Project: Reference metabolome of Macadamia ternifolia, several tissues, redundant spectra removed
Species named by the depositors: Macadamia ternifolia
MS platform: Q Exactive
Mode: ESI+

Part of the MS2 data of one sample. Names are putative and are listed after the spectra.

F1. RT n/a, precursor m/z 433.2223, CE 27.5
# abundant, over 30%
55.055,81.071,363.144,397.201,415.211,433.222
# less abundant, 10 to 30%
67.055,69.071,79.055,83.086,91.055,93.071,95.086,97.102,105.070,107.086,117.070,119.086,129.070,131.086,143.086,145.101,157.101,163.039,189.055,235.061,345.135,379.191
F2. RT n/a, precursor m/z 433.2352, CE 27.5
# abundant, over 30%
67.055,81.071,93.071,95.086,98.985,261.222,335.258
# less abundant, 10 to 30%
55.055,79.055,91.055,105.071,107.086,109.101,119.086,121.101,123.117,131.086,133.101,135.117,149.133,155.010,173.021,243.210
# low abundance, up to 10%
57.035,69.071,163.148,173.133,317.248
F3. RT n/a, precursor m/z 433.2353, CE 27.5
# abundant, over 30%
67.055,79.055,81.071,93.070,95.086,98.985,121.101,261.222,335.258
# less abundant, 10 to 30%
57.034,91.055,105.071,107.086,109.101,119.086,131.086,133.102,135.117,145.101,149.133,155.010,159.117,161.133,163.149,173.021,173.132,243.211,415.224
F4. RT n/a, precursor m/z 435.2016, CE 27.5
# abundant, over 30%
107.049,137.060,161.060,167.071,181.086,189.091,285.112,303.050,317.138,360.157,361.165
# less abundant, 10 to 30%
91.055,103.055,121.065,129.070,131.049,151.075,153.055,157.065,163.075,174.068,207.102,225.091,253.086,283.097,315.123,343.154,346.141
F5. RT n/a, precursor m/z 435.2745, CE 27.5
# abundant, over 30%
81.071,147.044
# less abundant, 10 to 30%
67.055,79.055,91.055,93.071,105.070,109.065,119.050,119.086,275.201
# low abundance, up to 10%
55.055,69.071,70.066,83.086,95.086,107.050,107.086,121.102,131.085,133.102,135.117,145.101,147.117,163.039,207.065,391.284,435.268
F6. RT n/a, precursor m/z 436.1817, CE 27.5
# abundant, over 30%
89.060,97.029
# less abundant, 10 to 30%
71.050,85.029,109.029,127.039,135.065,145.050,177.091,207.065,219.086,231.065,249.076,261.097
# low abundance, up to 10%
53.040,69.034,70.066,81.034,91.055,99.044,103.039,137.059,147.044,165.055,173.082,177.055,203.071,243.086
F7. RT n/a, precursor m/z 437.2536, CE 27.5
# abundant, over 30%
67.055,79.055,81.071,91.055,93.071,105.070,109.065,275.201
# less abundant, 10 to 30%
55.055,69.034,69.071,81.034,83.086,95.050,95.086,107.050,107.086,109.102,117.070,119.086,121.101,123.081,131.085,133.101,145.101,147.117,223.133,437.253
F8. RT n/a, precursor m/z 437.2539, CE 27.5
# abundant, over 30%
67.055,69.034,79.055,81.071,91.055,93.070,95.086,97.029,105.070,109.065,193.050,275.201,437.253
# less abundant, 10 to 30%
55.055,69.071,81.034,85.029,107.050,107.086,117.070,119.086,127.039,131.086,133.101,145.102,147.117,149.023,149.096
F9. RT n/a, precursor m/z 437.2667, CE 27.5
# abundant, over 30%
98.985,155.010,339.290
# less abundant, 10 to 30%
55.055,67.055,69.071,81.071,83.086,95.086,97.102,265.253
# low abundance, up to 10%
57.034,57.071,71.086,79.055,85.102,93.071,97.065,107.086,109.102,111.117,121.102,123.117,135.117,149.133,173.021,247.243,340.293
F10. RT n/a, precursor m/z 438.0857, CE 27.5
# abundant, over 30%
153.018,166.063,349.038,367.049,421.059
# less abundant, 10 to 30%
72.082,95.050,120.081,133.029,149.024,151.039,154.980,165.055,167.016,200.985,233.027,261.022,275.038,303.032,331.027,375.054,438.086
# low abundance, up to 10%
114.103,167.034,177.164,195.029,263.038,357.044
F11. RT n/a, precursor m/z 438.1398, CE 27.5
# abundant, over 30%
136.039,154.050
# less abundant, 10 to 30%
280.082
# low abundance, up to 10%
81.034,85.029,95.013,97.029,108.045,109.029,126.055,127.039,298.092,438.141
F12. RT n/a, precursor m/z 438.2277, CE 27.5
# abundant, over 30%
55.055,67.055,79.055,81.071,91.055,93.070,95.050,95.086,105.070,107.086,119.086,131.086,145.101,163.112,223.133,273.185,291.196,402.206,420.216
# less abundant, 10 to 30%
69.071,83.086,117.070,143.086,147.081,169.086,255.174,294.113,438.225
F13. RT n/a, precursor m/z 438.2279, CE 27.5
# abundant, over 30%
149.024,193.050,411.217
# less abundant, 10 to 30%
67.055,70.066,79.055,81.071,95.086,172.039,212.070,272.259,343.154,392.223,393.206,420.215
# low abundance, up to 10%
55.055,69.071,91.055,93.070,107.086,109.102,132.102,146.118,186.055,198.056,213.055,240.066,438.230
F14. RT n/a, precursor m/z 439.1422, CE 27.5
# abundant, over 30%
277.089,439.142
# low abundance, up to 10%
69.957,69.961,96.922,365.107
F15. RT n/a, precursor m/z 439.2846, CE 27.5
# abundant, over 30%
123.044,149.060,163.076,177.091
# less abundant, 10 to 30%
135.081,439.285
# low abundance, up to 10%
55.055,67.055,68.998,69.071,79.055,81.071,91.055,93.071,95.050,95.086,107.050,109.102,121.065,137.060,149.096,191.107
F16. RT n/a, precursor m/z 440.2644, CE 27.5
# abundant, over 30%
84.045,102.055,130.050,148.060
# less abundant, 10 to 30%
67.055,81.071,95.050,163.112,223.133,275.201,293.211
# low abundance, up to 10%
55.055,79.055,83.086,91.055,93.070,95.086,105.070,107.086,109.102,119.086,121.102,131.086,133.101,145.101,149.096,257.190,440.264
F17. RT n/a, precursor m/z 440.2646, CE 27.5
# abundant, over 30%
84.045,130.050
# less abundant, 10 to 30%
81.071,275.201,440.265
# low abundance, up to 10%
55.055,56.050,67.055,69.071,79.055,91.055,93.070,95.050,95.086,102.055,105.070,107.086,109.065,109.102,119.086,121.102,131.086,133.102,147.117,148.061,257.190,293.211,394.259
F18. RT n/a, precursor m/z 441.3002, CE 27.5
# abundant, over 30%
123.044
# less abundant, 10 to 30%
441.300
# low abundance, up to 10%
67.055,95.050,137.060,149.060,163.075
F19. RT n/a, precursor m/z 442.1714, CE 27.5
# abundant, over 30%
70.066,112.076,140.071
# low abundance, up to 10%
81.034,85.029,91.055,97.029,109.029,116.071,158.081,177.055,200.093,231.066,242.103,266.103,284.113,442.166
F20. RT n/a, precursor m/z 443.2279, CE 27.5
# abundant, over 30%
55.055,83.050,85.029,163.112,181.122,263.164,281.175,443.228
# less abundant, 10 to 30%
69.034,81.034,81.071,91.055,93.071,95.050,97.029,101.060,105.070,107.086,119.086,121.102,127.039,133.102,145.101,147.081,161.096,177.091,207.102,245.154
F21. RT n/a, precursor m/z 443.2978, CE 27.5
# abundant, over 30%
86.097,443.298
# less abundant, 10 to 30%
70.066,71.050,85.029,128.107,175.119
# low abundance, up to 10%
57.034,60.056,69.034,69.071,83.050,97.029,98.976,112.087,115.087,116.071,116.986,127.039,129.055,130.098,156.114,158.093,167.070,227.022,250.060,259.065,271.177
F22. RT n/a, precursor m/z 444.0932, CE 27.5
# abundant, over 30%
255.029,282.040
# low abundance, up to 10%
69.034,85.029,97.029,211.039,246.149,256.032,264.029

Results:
F1 (433.2223): Ion formula C24H33O7+; adduct and structure open.
Peak formulas, by exact mass: 55.055 C4H7+; 67.055 C5H7+; 69.071 C5H9+; 79.055 C6H7+; 81.071 C6H9+; 83.086 C6H11+; 91.055 C7H7+; 93.071 C7H9+; 95.086 C7H11+; 97.102 C7H13+; 105.070 C8H9+; 107.086 C8H11+; 117.070 C9H9+; 119.086 C9H11+; 129.070 C10H9+; 131.086 C10H11+; 143.086 C11H11+; 145.101 C11H13+; 157.101 C12H13+; 163.039 C9H7O3+; 189.055 C11H9O3+; 235.061 C12H11O5+; 345.135 C19H21O6+ (C5H12O lost); 363.144 C19H23O7+ (C5H10 lost); 379.191 C24H27O4+ (3 H2O lost); 397.201 C24H29O5+ (2 H2O lost); 415.211 C24H31O6+ (H2O lost); 433.222 C24H33O7+ (precursor)
F2 (433.2352): Likely formula C21H37O7P ([M+H]+, ion C21H38O7P+). Likely class: Glycerophospholipids.
Peak formulas, by exact mass: 55.055 C4H7+; 57.035 C3H5O+; 67.055 C5H7+; 69.071 C5H9+; 79.055 C6H7+; 81.071 C6H9+; 91.055 C7H7+; 93.071 C7H9+; 95.086 C7H11+; 98.985 H4O4P+; 105.071 C8H9+; 107.086 C8H11+; 109.101 C8H13+; 119.086 C9H11+; 121.101 C9H13+; 123.117 C9H15+; 131.086 C10H11+; 133.101 C10H13+; 135.117 C10H15+; 149.133 C11H17+; 155.010 C3H8O5P+; 163.148 C12H19+; 173.021 C3H10O6P+; 173.133 C13H17+; 243.210 C18H27+; 261.222 C18H29O+; 335.258 C21H35O3+ (H3PO4 lost)
F3 (433.2353): Likely formula C21H37O7P ([M+H]+, ion C21H38O7P+). Likely class: Glycerophospholipids.
Peak formulas, by exact mass: 57.034 C3H5O+; 67.055 C5H7+; 79.055 C6H7+; 81.071 C6H9+; 91.055 C7H7+; 93.070 C7H9+; 95.086 C7H11+; 98.985 H4O4P+; 105.071 C8H9+; 107.086 C8H11+; 109.101 C8H13+; 119.086 C9H11+; 121.101 C9H13+; 131.086 C10H11+; 133.102 C10H13+; 135.117 C10H15+; 145.101 C11H13+; 149.133 C11H17+; 155.010 C3H8O5P+; 159.117 C12H15+; 161.133 C12H17+; 163.149 C12H19+; 173.021 C3H10O6P+; 173.132 C13H17+; 243.211 C18H27+; 261.222 C18H29O+; 335.258 C21H35O3+ (H3PO4 lost); 415.224 C21H36O6P+ (H2O lost)
F4 (435.2016): Ion formula C23H31O8+; adduct and structure open.
Peak formulas, by exact mass: 91.055 C7H7+; 103.055 C8H7+; 107.049 C7H7O+; 121.065 C8H9O+; 129.070 C10H9+; 131.049 C9H7O+; 137.060 C8H9O2+; 151.075 C9H11O2+; 153.055 C8H9O3+; 157.065 C11H9O+; 161.060 C10H9O2+; 163.075 C10H11O2+; 167.071 C9H11O3+; 174.068 C11H10O2+•; 181.086 C10H13O3+; 189.091 C12H13O2+; 207.102 C12H15O3+; 225.091 C15H13O2+; 315.123 C18H19O5+; 317.138 C18H21O5+; 343.154 C20H23O5+ (C3H8O3 lost); 346.141 C19H22O6+•; 360.157 C20H24O6+•; 361.165 C20H25O6+ (C3H6O2 lost)
F5 (435.2745): Ion formula C25H39O6+; adduct and structure open.
Peak formulas, by exact mass: 55.055 C4H7+; 67.055 C5H7+; 69.071 C5H9+; 79.055 C6H7+; 81.071 C6H9+; 83.086 C6H11+; 91.055 C7H7+; 93.071 C7H9+; 95.086 C7H11+; 105.070 C8H9+; 107.050 C7H7O+; 107.086 C8H11+; 109.065 C7H9O+; 119.050 C8H7O+; 119.086 C9H11+; 121.102 C9H13+; 131.085 C10H11+; 133.102 C10H13+; 135.117 C10H15+; 145.101 C11H13+; 147.044 C9H7O2+; 147.117 C11H15+; 163.039 C9H7O3+; 207.065 C11H11O4+; 275.201 C18H27O2+
F6 (436.1817): Ion formula C18H30NO11+; adduct and structure open. Likely class: Organooxygen compounds.
Peak formulas, by exact mass: 53.040 C4H5+; 69.034 C4H5O+; 71.050 C4H7O+; 81.034 C5H5O+; 85.029 C4H5O2+; 89.060 C4H9O2+; 97.029 C5H5O2+; 99.044 C5H7O2+; 103.039 C4H7O3+; 109.029 C6H5O2+; 127.039 C6H7O3+; 135.065 C5H11O4+; 145.050 C6H9O4+; 177.055 C10H9O3+; 177.091 C11H13O2+; 207.065 C11H11O4+; 219.086 C9H15O6+; 231.065 C13H11O4+; 261.097 C11H17O7+
F7 (437.2536): Ion formula C24H37O7+; adduct and structure open. Confidence 0.93.
Peak formulas, by exact mass: 55.055 C4H7+; 67.055 C5H7+; 69.034 C4H5O+; 69.071 C5H9+; 79.055 C6H7+; 81.034 C5H5O+; 81.071 C6H9+; 83.086 C6H11+; 91.055 C7H7+; 93.071 C7H9+; 95.050 C6H7O+; 95.086 C7H11+; 105.070 C8H9+; 107.050 C7H7O+; 107.086 C8H11+; 109.065 C7H9O+; 109.102 C8H13+; 117.070 C9H9+; 119.086 C9H11+; 121.101 C9H13+; 123.081 C8H11O+; 131.085 C10H11+; 133.101 C10H13+; 145.101 C11H13+; 147.117 C11H15+; 223.133 C13H19O3+; 275.201 C18H27O2+; 437.253 C24H37O7+ (precursor)
F8 (437.2539): Ion formula C24H37O7+; adduct and structure open.
Peak formulas, by exact mass: 55.055 C4H7+; 67.055 C5H7+; 69.034 C4H5O+; 69.071 C5H9+; 79.055 C6H7+; 81.034 C5H5O+; 81.071 C6H9+; 85.029 C4H5O2+; 91.055 C7H7+; 93.070 C7H9+; 95.086 C7H11+; 97.029 C5H5O2+; 105.070 C8H9+; 107.050 C7H7O+; 107.086 C8H11+; 109.065 C7H9O+; 117.070 C9H9+; 119.086 C9H11+; 127.039 C6H7O3+; 131.086 C10H11+; 133.101 C10H13+; 145.102 C11H13+; 147.117 C11H15+; 149.023 C8H5O3+; 149.096 C10H13O+; 193.050 C10H9O4+; 275.201 C18H27O2+; 437.253 C24H37O7+ (precursor)
F9 (437.2667): Tentative: LPA 18:1 (C21H41O7P, [M+H]+). Class: lysophosphatidic acid.
Peak formulas, by exact mass: 81.071 C6H9+; 83.086 C6H11+; 85.102 C6H13+; 93.071 C7H9+; 95.086 C7H11+; 97.065 C6H9O+; 97.102 C7H13+; 98.985 H4O4P+; 107.086 C8H11+; 109.102 C8H13+; 111.117 C8H15+; 121.102 C9H13+; 123.117 C9H15+; 135.117 C10H15+; 149.133 C11H17+; 155.010 C3H8O5P+; 173.021 C3H10O6P+; 247.243 C18H31+; 265.253 C18H33O+; 339.290 C21H39O3+ (H3PO4 lost)
F10 (438.0857): Best ion formula, uncertain: C19H20NO9S+. Confidence 0.89.
Peak formulas, by exact mass: 72.082 C4H10N+; 95.050 C6H7O+; 120.081 C8H10N+; 133.029 C8H5O2+; 149.024 C8H5O3+; 151.039 C8H7O3+; 153.018 C7H5O4+; 165.055 C9H9O3+; 166.063 C9H10O3+•; 167.016 C8H7O2S+; 167.034 C8H7O4+; 195.029 C9H7O5+; 200.985 C7H5O5S+; 233.027 C12H9O3S+; 261.022 C13H9O4S+; 263.038 C13H11O4S+; 275.038 C14H11O4S+; 331.027 C16H11O6S+; 349.038 C16H13O7S+ (C3H7NO2 lost); 357.044 C18H13O6S+ (CH7NO3 lost); 367.049 C16H15O8S+ (C3H5NO lost); 375.054 C18H15O7S+ (CH5NO2 lost); 421.059 C19H17O9S+ (NH3 lost); 438.086 C19H20NO9S+ (precursor)
F11 (438.1398): Ion formula C20H24NO10+; adduct and structure open. Confidence 0.98.
Peak formulas, by exact mass: 81.034 C5H5O+; 109.029 C6H5O2+; 136.039 C7H6NO2+; 154.050 C7H8NO3+; 280.082 C13H14NO6+; 298.092 C13H16NO7+; 438.141 C20H24NO10+ (precursor)
F12 (438.2277): Best ion formula, uncertain: C26H32NO5+.
Peak formulas, by exact mass: 55.055 C4H7+; 67.055 C5H7+; 69.071 C5H9+; 79.055 C6H7+; 81.071 C6H9+; 83.086 C6H11+; 91.055 C7H7+; 93.070 C7H9+; 95.050 C6H7O+; 95.086 C7H11+; 105.070 C8H9+; 107.086 C8H11+; 117.070 C9H9+; 119.086 C9H11+; 131.086 C10H11+; 143.086 C11H11+; 145.101 C11H13+; 147.081 C10H11O+; 163.112 C11H15O+; 169.086 C9H13O3+; 223.133 C13H19O3+; 255.174 C18H23O+; 273.185 C18H25O2+; 291.196 C18H27O3+; 294.113 C18H16NO3+; 438.225 C26H32NO5+ (precursor)
F13 (438.2279): Best ion formula, uncertain: C26H32NO5+. Confidence 0.87.
Peak formulas, by exact mass: 55.055 C4H7+; 67.055 C5H7+; 69.071 C5H9+; 70.066 C4H8N+; 79.055 C6H7+; 81.071 C6H9+; 91.055 C7H7+; 93.070 C7H9+; 95.086 C7H11+; 107.086 C8H11+; 109.102 C8H13+; 132.102 C6H14NO2+; 146.118 C7H16NO2+; 149.024 C8H5O3+; 172.039 C10H6NO2+; 186.055 C11H8NO2+; 193.050 C10H9O4+; 198.056 C12H8NO2+; 212.070 C13H10NO2+; 213.055 C13H9O3+; 240.066 C14H10NO3+; 343.154 C20H23O5+ (C6H9N lost); 392.223 C25H30NO3+ (CH2O2 lost); 393.206 C25H29O4+ (CH3NO lost); 411.217 C25H31O5+ (HCN lost); 438.230 C26H32NO5+ (precursor)
F14 (439.1422): Likely formula C15H28O13 ([M+Na]+, ion C15H28NaO13+). Likely class: Glycerolipids.
Peak formulas, by exact mass: 277.089 C9H18NaO8+; 439.142 C15H28NaO13+ (precursor)
F15 (439.2846): Likely formula C28H38O4 ([M+H]+, ion C28H39O4+). Confidence 0.83.
Possible structures for C28H38O4 [M+H]+ (probability): Oc1cc(O)cc(CCCC=CCC=CCCCCCCCCc2cc(O)cc(O)c2)c1 45%; not listed 55%
Peak formulas, by exact mass: 67.055 C5H7+; 68.998 C3HO2+; 81.071 C6H9+; 95.050 C6H7O+; 95.086 C7H11+; 107.050 C7H7O+; 123.044 C7H7O2+; 135.081 C9H11O+; 137.060 C8H9O2+; 149.060 C9H9O2+; 163.076 C10H11O2+; 177.091 C11H13O2+; 191.107 C12H15O2+; 439.285 C28H39O4+ (precursor)
F16 (440.2644): Ion formula C23H38NO7+; adduct and structure open. Likely class: Carboxylic acids and derivatives.
Peak formulas, by exact mass: 55.055 C4H7+; 67.055 C5H7+; 79.055 C6H7+; 81.071 C6H9+; 83.086 C6H11+; 84.045 C4H6NO+; 91.055 C7H7+; 93.070 C7H9+; 95.050 C6H7O+; 95.086 C7H11+; 102.055 C4H8NO2+; 105.070 C8H9+; 107.086 C8H11+; 119.086 C9H11+; 121.102 C9H13+; 130.050 C5H8NO3+; 131.086 C10H11+; 133.101 C10H13+; 145.101 C11H13+; 148.060 C5H10NO4+; 149.096 C10H13O+; 163.112 C11H15O+; 223.133 C13H19O3+; 257.190 C18H25O+; 275.201 C18H27O2+; 293.211 C18H29O3+; 440.264 C23H38NO7+ (precursor)
F17 (440.2646): Ion formula C23H38NO7+; adduct and structure open. Likely class: Carboxylic acids and derivatives. Confidence 0.98.
Peak formulas, by exact mass: 67.055 C5H7+; 79.055 C6H7+; 81.071 C6H9+; 84.045 C4H6NO+; 91.055 C7H7+; 93.070 C7H9+; 95.086 C7H11+; 102.055 C4H8NO2+; 105.070 C8H9+; 109.065 C7H9O+; 119.086 C9H11+; 130.050 C5H8NO3+; 147.117 C11H15+; 148.061 C5H10NO4+; 275.201 C18H27O2+; 293.211 C18H29O3+; 394.259 C22H36NO5+ (CH2O2 lost); 440.265 C23H38NO7+ (precursor)
F18 (441.3002): Formula only (level 4): ion C28H41O4+; adduct uncertain.
Peak formulas, by exact mass: 123.044 C7H7O2+; 149.060 C9H9O2+; 441.300 C28H41O4+ (precursor)
F19 (442.1714): Likely formula C20H27NO10 ([M+H]+, ion C20H28NO10+). Likely class: Carboxylic acids and derivatives.
Peak formulas, by exact mass: 70.066 C4H8N+; 85.029 C4H5O2+; 109.029 C6H5O2+; 112.076 C6H10NO+; 140.071 C7H10NO2+; 158.081 C7H12NO3+; 284.113 C13H18NO6+
F20 (443.2279): Ion formula C22H35O9+; adduct and structure open.
Peak formulas, by exact mass: 55.055 C4H7+; 69.034 C4H5O+; 81.034 C5H5O+; 81.071 C6H9+; 83.050 C5H7O+; 85.029 C4H5O2+; 91.055 C7H7+; 93.071 C7H9+; 95.050 C6H7O+; 97.029 C5H5O2+; 101.060 C5H9O2+; 105.070 C8H9+; 107.086 C8H11+; 119.086 C9H11+; 121.102 C9H13+; 127.039 C6H7O3+; 133.102 C10H13+; 145.101 C11H13+; 147.081 C10H11O+; 161.096 C11H13O+; 163.112 C11H15O+; 177.091 C11H13O2+; 181.122 C11H17O2+; 207.102 C12H15O3+; 245.154 C16H21O2+; 263.164 C16H23O3+; 281.175 C16H25O4+; 443.228 C22H35O9+ (precursor)
F21 (443.2978): Likely formula C20H38N6O5 ([M+H]+, ion C20H39N6O5+). Confidence 0.95.
Possible structures for C20H38N6O5 [M+H]+ (probability): Leupeptin acid, CC(=O)NC(CC(C)C)C(=O)NC(CC(C)C)C(=O)NC(CCCN=C(N)N)C(=O)O 30%; not listed 70%
Peak formulas, by exact mass: 69.071 C5H9+; 70.066 C4H8N+; 71.050 C4H7O+; 85.029 C4H5O2+; 86.097 C5H12N+; 112.087 C5H10N3+; 116.071 C5H10NO2+; 128.107 C7H14NO+; 156.114 C7H14N3O+; 158.093 C6H12N3O2+; 175.119 C6H15N4O2+; 271.177 C12H23N4O3+; 443.298 C20H39N6O5+ (precursor)
F22 (444.0932): The ion is best explained as C21H18NO10+.
Peak formulas, by exact mass: 85.029 C4H5O2+; 282.040 C15H8NO5+
